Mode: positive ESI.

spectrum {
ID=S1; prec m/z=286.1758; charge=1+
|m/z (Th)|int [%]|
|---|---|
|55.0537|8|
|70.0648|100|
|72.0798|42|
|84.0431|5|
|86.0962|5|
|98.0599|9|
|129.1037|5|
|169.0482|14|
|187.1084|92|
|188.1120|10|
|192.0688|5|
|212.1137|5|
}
Likely formula C13H23N3O4 ([M+H]+, ion C13H24N3O4+). tR 211 s.
Peaks: 55.0537 = C4H7+; 70.0648 = C4H8N+; 86.0962 = C5H12N+; 98.0599 = C5H8NO+; 169.0482 = C6H7N3O3+•; 187.1084 = C8H15N2O3+ loss of C5H9NO

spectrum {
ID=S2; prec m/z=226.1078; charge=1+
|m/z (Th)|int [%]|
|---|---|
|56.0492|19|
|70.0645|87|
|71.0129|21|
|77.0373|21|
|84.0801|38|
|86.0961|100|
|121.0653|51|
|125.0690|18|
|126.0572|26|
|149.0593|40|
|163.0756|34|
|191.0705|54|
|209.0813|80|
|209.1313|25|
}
The ion is C11H16NO4+. tR 211 s.
Peaks: 71.0129 = C3H3O2+; 121.0653 = C8H9O+; 149.0593 = C9H9O2+ loss of C2H7NO2; 163.0756 = C10H11O2+ loss of CH5NO2; 191.0705 = C11H11O3+ loss of H2O + NH3; 209.0813 = C11H13O4+ loss of NH3

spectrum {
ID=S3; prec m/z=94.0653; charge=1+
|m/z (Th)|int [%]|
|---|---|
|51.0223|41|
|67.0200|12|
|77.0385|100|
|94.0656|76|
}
The ion is C6H8N+. May be an in-source fragment. tR 212 s.
Peaks: 51.0223 = C4H3+ loss of C2H5N; 77.0385 = C6H5+ loss of NH3; 94.0656 = precursor

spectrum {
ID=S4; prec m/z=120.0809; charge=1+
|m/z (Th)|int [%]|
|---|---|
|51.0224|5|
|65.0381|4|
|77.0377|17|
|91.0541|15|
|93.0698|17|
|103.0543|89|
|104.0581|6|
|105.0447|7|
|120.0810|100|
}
The ion is C8H10N+. May be an in-source fragment. tR 213 s.
Peaks: 51.0224 = C4H3+ loss of C4H7N; 65.0381 = C5H5+ loss of C3H5N; 77.0377 = C6H5+ loss of C2H5N; 91.0541 = C7H7+ loss of CH3N; 93.0698 = C7H9+ loss of HCN; 103.0543 = C8H7+ loss of NH3; 120.0810 = precursor

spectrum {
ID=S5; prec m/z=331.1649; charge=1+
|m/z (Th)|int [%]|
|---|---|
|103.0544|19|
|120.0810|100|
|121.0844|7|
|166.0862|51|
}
The ion is C18H23N2O4+. tR 215 s.
Peaks: 103.0544 = C8H7+; 120.0810 = C8H10N+; 166.0862 = C9H12NO2+

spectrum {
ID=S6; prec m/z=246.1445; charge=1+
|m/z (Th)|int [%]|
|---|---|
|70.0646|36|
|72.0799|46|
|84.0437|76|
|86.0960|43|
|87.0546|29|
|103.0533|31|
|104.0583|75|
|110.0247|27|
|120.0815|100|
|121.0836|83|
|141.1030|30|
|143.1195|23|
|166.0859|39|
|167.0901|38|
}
Likely formula C10H19N3O4 ([M+H]+, ion C10H20N3O4+). tR 218 s.
Peaks: 70.0646 = C4H8N+; 72.0799 = C4H10N+; 84.0437 = C4H6NO+; 86.0960 = C5H12N+; 87.0546 = C3H7N2O+; 103.0533 = C8H7+; 110.0247 = C5H4NO2+; 120.0815 = C8H10N+; 141.1030 = C7H13N2O+; 166.0859 = C9H12NO2+ loss of CH8N2O2

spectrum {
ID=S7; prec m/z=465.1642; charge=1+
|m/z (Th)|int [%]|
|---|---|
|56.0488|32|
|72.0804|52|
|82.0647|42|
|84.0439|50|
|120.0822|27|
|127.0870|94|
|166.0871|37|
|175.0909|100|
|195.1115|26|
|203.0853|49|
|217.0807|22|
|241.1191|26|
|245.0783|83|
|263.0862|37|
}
Likely formula C17H28N4O9S ([M+H]+, ion C17H29N4O9S+). tR 224 s.
Possible structures for C17H28N4O9S [M+H]+ (probability): 0.17 CSCCC(NC(=O)C(C)N)C(=O)NC(CCC(=O)O)C(=O)NC(CC(=O)O)C(=O)O (in silico); 0.83 other
Peaks: 56.0488 = C3H6N+; 72.0804 = C4H10N+; 82.0647 = C5H8N+; 84.0439 = C4H6NO+; 127.0870 = C6H11N2O+; 166.0871 = C9H12NO2+; 175.0909 = C7H15N2OS+; 217.0807 = C12H13N2S+; 241.1191 = C11H17N2O4+

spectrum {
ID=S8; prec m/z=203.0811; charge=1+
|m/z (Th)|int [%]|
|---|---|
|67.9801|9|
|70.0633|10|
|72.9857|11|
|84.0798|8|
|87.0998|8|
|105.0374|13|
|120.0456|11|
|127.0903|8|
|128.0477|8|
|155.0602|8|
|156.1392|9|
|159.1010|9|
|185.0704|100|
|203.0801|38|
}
Likely formula C11H10N2O2 ([M+H]+, ion C11H11N2O2+). tR 225 s.
Possible structures for C11H10N2O2 [M+H]+ (probability): 0.43 Vasicinone, O=c1c2ccccc2nc2n1CCC2O; 0.10 3-acetyl-2-amino-1H-quinolin-4-one, CC(=O)c1c(N)[nH]c2ccccc2c1=O; 0.47 other
Peaks: 155.0602 = C10H7N2+ loss of CH4O2; 185.0704 = C11H9N2O+ loss of H2O; 203.0801 = precursor

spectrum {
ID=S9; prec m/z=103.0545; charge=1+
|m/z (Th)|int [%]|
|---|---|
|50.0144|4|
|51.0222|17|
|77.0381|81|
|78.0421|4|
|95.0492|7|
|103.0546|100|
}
The ion is C8H7+. tR 226 s.
Peaks: 51.0222 = C4H3+ loss of C4H4; 77.0381 = C6H5+ loss of C2H2; 103.0546 = precursor

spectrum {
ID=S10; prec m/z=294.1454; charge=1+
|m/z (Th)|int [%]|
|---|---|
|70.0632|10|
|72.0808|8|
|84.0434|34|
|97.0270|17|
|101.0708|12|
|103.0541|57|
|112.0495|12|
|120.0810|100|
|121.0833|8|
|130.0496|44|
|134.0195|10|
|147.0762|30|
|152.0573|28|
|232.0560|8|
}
Likely formula C14H19N3O4 ([M+H]+, ion C14H20N3O4+). tR 234 s.
Possible structures for C14H19N3O4 [M+H]+ (probability): 0.21 Phe-Gln, NC(=O)CCC(NC(=O)C(N)Cc1ccccc1)C(=O)O; 0.08 Phe-Gly-Ala, CC(NC(=O)CNC(=O)C(N)Cc1ccccc1)C(=O)O; 0.71 other
Peaks: 72.0808 = C4H10N+; 97.0270 = C3H3N3O+•; 101.0708 = C4H9N2O+; 103.0541 = C8H7+; 120.0810 = C8H10N+; 130.0496 = C5H8NO3+; 147.0762 = C5H11N2O3+; 152.0573 = C7H8N2O2+•

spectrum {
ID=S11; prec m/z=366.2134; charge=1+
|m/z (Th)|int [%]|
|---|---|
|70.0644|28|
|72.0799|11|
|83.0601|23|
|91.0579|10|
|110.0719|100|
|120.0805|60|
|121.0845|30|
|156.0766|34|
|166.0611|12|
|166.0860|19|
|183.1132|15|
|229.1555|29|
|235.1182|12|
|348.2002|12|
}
Likely formula C17H27N5O4 ([M+H]+, ion C17H28N5O4+). tR 235 s.
Peaks: 70.0644 = C4H8N+; 72.0799 = C4H10N+; 83.0601 = C4H7N2+; 110.0719 = C5H8N3+; 120.0805 = C8H10N+; 156.0766 = C6H10N3O2+; 166.0611 = C7H8N3O2+; 166.0860 = C9H12NO2+; 183.1132 = C9H15N2O2+; 229.1555 = C11H21N2O3+; 235.1182 = C11H15N4O2+

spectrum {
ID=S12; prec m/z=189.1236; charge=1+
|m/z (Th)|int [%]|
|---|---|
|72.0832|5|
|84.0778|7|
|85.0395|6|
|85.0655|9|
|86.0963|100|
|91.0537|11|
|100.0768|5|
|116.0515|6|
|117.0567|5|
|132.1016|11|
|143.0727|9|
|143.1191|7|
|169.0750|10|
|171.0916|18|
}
Likely formula C8H16N2O3 ([M+H]+, ion C8H17N2O3+). Class: Carboxylic acids and derivatives. tR 242 s.
Peaks: 85.0395 = C3H5N2O+; 85.0655 = C5H9O+; 86.0963 = C5H12N+; 91.0537 = C7H7+ loss of CH10N2O3; 132.1016 = C6H14NO2+ loss of C2H3NO

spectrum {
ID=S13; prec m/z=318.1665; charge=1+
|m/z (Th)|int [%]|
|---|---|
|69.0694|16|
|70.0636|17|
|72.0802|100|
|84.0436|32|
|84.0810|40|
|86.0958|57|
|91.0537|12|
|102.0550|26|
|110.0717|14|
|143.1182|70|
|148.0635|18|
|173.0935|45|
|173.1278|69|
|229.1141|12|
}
Likely formula C13H23N3O6 ([M+H]+, ion C13H24N3O6+). tR 243 s.
Peaks: 69.0694 = C5H9+; 72.0802 = C4H10N+; 84.0436 = C4H6NO+; 84.0810 = C5H10N+; 86.0958 = C5H12N+; 91.0537 = C7H7+; 102.0550 = C4H8NO2+; 110.0717 = C5H8N3+; 143.1182 = C7H15N2O+; 148.0635 = C8H8N2O+•; 173.1278 = C8H17N2O2+

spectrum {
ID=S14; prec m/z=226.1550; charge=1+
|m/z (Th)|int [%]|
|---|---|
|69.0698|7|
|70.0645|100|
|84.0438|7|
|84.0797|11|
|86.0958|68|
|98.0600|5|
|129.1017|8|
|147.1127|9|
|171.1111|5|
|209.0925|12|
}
The ion is C11H20N3O2+. tR 261 s.
Peaks: 69.0698 = C5H9+; 70.0645 = C4H8N+; 84.0438 = C4H6NO+; 86.0958 = C5H12N+; 98.0600 = C5H8NO+; 129.1017 = C6H13N2O+ loss of C5H7NO; 147.1127 = C6H15N2O2+ loss of C5H5N

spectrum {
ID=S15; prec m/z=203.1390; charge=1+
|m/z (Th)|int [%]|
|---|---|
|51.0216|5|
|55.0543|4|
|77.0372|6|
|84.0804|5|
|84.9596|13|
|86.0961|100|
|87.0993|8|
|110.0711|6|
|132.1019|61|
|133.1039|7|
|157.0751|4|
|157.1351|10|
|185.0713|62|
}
Likely formula C9H18N2O3 ([M+H]+, ion C9H19N2O3+). Class: Carboxylic acids and derivatives. tR 264 s.
Possible structures for C9H18N2O3 [M+H]+ (probability): 0.34 Ala-Leu, CC(C)CC(NC(=O)C(C)N)C(=O)O; 0.19 Ala-Ile, CCC(C)C(NC(=O)C(C)N)C(=O)O; 0.05 H-Beta-Ala-Leu-OH, CC(C)CC(NC(=O)CCN)C(=O)O; 0.42 other
Peaks: 55.0543 = C4H7+; 84.0804 = C5H10N+; 86.0961 = C5H12N+; 132.1019 = C6H14NO2+ loss of C3H5NO

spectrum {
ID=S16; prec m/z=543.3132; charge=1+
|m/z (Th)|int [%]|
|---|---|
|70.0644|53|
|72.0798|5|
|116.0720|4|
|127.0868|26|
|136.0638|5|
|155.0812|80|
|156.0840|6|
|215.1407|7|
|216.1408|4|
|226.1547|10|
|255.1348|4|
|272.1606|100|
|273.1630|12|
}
The ion is C24H43N6O8+. tR 278 s.
Peaks: 70.0644 = C4H8N+; 127.0868 = C6H11N2O+; 155.0812 = C7H11N2O2+; 226.1547 = C11H20N3O2+; 272.1606 = C12H22N3O4+

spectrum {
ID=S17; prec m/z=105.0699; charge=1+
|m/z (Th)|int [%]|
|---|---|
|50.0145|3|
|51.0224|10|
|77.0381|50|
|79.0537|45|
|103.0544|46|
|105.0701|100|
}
The ion is C8H9+. tR 284 s.
Peaks: 51.0224 = C4H3+ loss of C4H6; 77.0381 = C6H5+ loss of C2H4; 79.0537 = C6H7+ loss of C2H2; 105.0701 = precursor

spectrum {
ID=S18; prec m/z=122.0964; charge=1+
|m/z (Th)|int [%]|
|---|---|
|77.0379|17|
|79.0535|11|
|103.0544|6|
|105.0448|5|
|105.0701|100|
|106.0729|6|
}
Formula only (level 4): ion C8H12N+; adduct uncertain. tR 286 s.
Peaks: 77.0379 = C6H5+ loss of C2H7N; 79.0535 = C6H7+ loss of C2H5N; 105.0701 = C8H9+ loss of NH3

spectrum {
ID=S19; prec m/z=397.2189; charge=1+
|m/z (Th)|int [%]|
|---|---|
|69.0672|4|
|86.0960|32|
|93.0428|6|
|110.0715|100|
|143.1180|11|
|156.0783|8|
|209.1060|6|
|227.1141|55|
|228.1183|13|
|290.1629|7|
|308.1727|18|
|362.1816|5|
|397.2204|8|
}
Likely formula C17H28N6O5 ([M+H]+, ion C17H29N6O5+). Class: Polypeptides. tR 289 s.
Possible structures for C17H28N6O5 [M+H]+ (probability): 0.12 CC(C)CC(NC(=O)CN)C(=O)NC(Cc1cnc[nH]1)C(=O)NC(C)C(=O)O (in silico); 0.10 CCC(C)C(NC(=O)CN)C(=O)NC(Cc1cnc[nH]1)C(=O)NC(C)C(=O)O (in silico); 0.78 other
Peaks: 86.0960 = C5H12N+; 110.0715 = C5H8N3+; 143.1180 = C7H15N2O+; 227.1141 = C9H15N4O3+; 308.1727 = C14H22N5O3+ loss of C3H7NO2; 362.1816 = C17H24N5O4+ loss of H2O + NH3; 397.2204 = precursor

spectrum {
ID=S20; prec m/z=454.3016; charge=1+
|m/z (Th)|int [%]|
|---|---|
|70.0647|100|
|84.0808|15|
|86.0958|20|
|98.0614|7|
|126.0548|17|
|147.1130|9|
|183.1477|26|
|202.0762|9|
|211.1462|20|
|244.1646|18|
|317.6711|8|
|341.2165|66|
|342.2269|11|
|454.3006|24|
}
Likely formula C22H39N5O5 ([M+H]+, ion C22H40N5O5+). tR 293 s.
Possible structures for C22H39N5O5 [M+H]+ (probability): 0.20 CCC(C)C(N)C(=O)N1CCCC1C(=O)N1CCCC1C(=O)NC(CCCCN)C(=O)O (in silico); 0.80 other
Peaks: 70.0647 = C4H8N+; 84.0808 = C5H10N+; 86.0958 = C5H12N+; 126.0548 = C6H8NO2+; 147.1130 = C6H15N2O2+; 244.1646 = C11H22N3O3+; 342.2269 = C18H32NO5+; 454.3006 = precursor

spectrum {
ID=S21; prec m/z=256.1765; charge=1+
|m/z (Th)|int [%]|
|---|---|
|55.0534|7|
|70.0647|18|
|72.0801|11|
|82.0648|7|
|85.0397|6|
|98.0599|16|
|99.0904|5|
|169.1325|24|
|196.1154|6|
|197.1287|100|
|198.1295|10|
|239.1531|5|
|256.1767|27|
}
Likely formula C11H21N5O2 ([M+H]+, ion C11H22N5O2+). tR 298 s.
Possible structures for C11H21N5O2 [M+H]+ (probability): 0.19 CC(C)C1NC(=O)C(CCCNC(=N)N)NC1=O (in silico); 0.05 CC1CC(C(N)=O)NC(=O)C1CCCN=C(N)N; 0.76 other
Peaks: 55.0534 = C4H7+; 70.0647 = C4H8N+; 72.0801 = C4H10N+; 82.0648 = C5H8N+; 85.0397 = C3H5N2O+; 98.0599 = C5H8NO+; 197.1287 = C10H17N2O2+ loss of CH5N3; 256.1767 = precursor

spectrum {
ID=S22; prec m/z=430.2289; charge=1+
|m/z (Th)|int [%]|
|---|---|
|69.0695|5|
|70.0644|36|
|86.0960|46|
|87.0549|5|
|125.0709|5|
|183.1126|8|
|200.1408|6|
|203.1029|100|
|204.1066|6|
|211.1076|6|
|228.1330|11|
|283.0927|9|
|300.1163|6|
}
Likely formula C18H31N5O7 ([M+H]+, ion C18H32N5O7+). Class: Polypeptides. tR 300 s.
Possible structures for C18H31N5O7 [M+H]+ (probability): 0.14 CCC(C)C(N)C(=O)NC(CC(N)=O)C(=O)N1CCCC1C(=O)NC(CO)C(=O)O (in silico); 0.86 other
Peaks: 69.0695 = C5H9+; 70.0644 = C4H8N+; 86.0960 = C5H12N+; 87.0549 = C3H7N2O+; 125.0709 = C6H9N2O+; 183.1126 = C9H15N2O2+; 203.1029 = C8H15N2O4+; 211.1076 = C10H15N2O3+; 283.0927 = C12H15N2O6+

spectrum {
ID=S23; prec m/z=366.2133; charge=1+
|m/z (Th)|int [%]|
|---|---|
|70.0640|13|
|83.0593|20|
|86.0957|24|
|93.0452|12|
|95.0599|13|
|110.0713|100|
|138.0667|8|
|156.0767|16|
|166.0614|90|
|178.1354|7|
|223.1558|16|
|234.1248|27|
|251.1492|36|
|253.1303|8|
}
Likely formula C17H27N5O4 ([M+H]+, ion C17H28N5O4+). tR 307 s.
Possible structures for C17H27N5O4 [M+H]+ (probability): 0.47 CC(C)CC(N)C(=O)NC(Cc1cnc[nH]1)C(=O)N1CCCC1C(=O)O; 0.11 CCC(C)C(N)C(=O)NC(Cc1cnc[nH]1)C(=O)N1CCCC1C(=O)O; 0.42 other
Peaks: 86.0957 = C5H12N+; 93.0452 = C5H5N2+; 95.0599 = C5H7N2+; 110.0713 = C5H8N3+; 138.0667 = C6H8N3O+; 156.0767 = C6H10N3O2+; 166.0614 = C7H8N3O2+; 223.1558 = C11H19N4O+; 234.1248 = C12H16N3O2+; 251.1492 = C12H19N4O2+; 253.1303 = C11H17N4O3+

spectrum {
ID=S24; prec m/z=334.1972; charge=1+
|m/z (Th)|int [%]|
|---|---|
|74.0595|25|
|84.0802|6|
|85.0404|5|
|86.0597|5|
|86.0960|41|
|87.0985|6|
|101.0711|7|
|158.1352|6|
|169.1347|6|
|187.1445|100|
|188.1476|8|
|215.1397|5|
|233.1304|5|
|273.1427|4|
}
Likely formula C14H27N3O6 ([M+H]+, ion C14H28N3O6+). Class: Polypeptides. tR 308 s.
Possible structures for C14H27N3O6 [M+H]+ (probability): 0.19 Thr-Leu-Thr, CC(C)CC(NC(=O)C(N)C(C)O)C(=O)NC(C(=O)O)C(C)O; 0.11 Thr-Ile-Thr, CCC(C)C(NC(=O)C(N)C(C)O)C(=O)NC(C(=O)O)C(C)O; 0.70 other
Peaks: 74.0595 = C3H8NO+; 84.0802 = C5H10N+; 85.0404 = C3H5N2O+; 86.0597 = C4H8NO+; 86.0960 = C5H12N+; 101.0711 = C4H9N2O+; 187.1445 = C9H19N2O2+; 215.1397 = C10H19N2O3+

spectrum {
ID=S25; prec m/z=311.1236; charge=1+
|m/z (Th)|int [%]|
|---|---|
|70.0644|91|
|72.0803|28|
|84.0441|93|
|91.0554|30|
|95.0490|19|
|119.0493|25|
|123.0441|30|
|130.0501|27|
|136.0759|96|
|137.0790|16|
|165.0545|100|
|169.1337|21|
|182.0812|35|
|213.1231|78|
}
C14H18N2O6, seen as [M+H]+; assigned to Glutamyltyrosine, NC(CCC(=O)NC(Cc1ccc(O)cc1)C(=O)O)C(=O)O. tR 316 s.
Possible structures for C14H18N2O6 [M+H]+ (probability): 0.92 Glutamyltyrosine, NC(CCC(=O)NC(Cc1ccc(O)cc1)C(=O)O)C(=O)O; 0.08 other
Peaks: 70.0644 = C4H8N+; 72.0803 = C4H10N+; 84.0441 = C4H6NO+; 95.0490 = C6H7O+; 119.0493 = C8H7O+; 123.0441 = C7H7O2+; 130.0501 = C5H8NO3+; 136.0759 = C8H10NO+ tyrosine immonium; 165.0545 = C9H9O3+; 182.0812 = C9H12NO3+; 213.1231 = C10H17N2O3+ loss of C4H2O3

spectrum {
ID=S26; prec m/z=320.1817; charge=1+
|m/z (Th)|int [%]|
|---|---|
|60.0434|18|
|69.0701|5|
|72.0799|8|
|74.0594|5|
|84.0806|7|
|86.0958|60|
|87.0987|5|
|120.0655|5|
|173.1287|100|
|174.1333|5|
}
Likely formula C13H25N3O6 ([M+H]+, ion C13H26N3O6+). tR 319 s.
Possible structures for C13H25N3O6 [M+H]+ (probability): 0.30 Ser-Leu-Thr, CC(C)CC(NC(=O)C(N)CO)C(=O)NC(C(=O)O)C(C)O; 0.12 Ser-Ile-Thr, CCC(C)C(NC(=O)C(N)CO)C(=O)NC(C(=O)O)C(C)O; 0.58 other
Peaks: 69.0701 = C5H9+; 72.0799 = C4H10N+; 74.0594 = C3H8NO+; 84.0806 = C5H10N+; 86.0958 = C5H12N+; 120.0655 = C4H10NO3+; 173.1287 = C8H17N2O2+

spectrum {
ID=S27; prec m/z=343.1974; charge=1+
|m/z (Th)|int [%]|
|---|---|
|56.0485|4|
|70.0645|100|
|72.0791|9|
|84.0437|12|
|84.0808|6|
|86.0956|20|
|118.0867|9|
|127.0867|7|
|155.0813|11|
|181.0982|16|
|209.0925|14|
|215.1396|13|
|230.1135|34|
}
Likely formula C15H26N4O5 ([M+H]+, ion C15H27N4O5+). tR 321 s.
Peaks: 56.0485 = C3H6N+; 70.0645 = C4H8N+; 84.0437 = C4H6NO+; 84.0808 = C5H10N+; 86.0956 = C5H12N+; 118.0867 = C5H12NO2+; 127.0867 = C6H11N2O+; 155.0813 = C7H11N2O2+; 181.0982 = C9H13N2O2+; 209.0925 = C10H13N2O3+; 215.1396 = C10H19N2O3+; 230.1135 = C9H16N3O4+

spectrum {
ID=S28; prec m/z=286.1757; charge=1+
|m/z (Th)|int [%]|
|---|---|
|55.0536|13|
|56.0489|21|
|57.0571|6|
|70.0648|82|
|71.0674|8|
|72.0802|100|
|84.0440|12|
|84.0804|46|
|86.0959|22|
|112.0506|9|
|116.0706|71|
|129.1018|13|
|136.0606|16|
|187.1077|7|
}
Likely formula C13H23N3O4 ([M+H]+, ion C13H24N3O4+). tR 321 s.
Peaks: 55.0536 = C4H7+; 56.0489 = C3H6N+; 70.0648 = C4H8N+; 72.0802 = C4H10N+; 84.0440 = C4H6NO+; 84.0804 = C5H10N+; 86.0959 = C5H12N+; 112.0506 = C4H6N3O+; 116.0706 = C5H10NO2+; 129.1018 = C6H13N2O+; 136.0606 = C4H10NO4+; 187.1077 = C8H15N2O3+ loss of C5H9NO

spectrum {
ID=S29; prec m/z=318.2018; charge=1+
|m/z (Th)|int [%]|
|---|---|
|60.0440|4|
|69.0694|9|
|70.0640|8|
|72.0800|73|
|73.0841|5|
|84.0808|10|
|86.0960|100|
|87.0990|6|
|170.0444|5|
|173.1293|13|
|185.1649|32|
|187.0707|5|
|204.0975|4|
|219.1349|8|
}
Likely formula C14H27N3O5 ([M+H]+, ion C14H28N3O5+). Class: Polypeptides. tR 322 s.
Possible structures for C14H27N3O5 [M+H]+ (probability): 0.13 Val-Ile-Ser, CCC(C)C(NC(=O)C(N)C(C)C)C(=O)NC(CO)C(=O)O; 0.06 Val-Leu-Ser, CC(C)CC(NC(=O)C(N)C(C)C)C(=O)NC(CO)C(=O)O; 0.06 Ile-Val-Ser, CCC(C)C(N)C(=O)NC(C(=O)NC(CO)C(=O)O)C(C)C; 0.03 Leu-Val-Ser, CC(C)CC(N)C(=O)NC(C(=O)NC(CO)C(=O)O)C(C)C; 0.72 other
Peaks: 60.0440 = C2H6NO+; 69.0694 = C5H9+; 72.0800 = C4H10N+; 84.0808 = C5H10N+; 86.0960 = C5H12N+; 170.0444 = C7H8NO4+; 173.1293 = C8H17N2O2+; 185.1649 = C10H21N2O+; 187.0707 = C7H11N2O4+; 204.0975 = C7H14N3O4+; 219.1349 = C9H19N2O4+ loss of C5H9NO

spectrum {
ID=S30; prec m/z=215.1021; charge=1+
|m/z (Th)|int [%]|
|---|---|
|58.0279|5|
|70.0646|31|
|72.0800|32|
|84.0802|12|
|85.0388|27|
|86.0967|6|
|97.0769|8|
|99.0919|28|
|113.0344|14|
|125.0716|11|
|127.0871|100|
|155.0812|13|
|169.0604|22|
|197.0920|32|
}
Likely formula C9H14N2O4 ([M+H]+, ion C9H15N2O4+). tR 323 s.
Peaks: 58.0279 = C2H4NO+; 70.0646 = C4H8N+; 72.0800 = C4H10N+; 84.0802 = C5H10N+; 85.0388 = C3H5N2O+; 86.0967 = C5H12N+; 97.0769 = C5H9N2+; 99.0919 = C5H11N2+; 113.0344 = C4H5N2O2+; 125.0716 = C6H9N2O+ loss of C3H6O3; 127.0871 = C6H11N2O+ loss of C3H4O3; 155.0812 = C7H11N2O2+ loss of C2H4O2; 169.0604 = C7H9N2O3+ loss of C2H6O; 197.0920 = C9H13N2O3+ loss of H2O

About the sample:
Source: Pseudomonas aeruginosa
MS platform: timsTOF Pro
Strain: isolate Psae1439
Medium: LB medium
Extract: methanol
Method: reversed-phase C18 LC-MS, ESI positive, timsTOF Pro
Time: grown to OD600 about 2
Material: bacterial cell pellet
Title: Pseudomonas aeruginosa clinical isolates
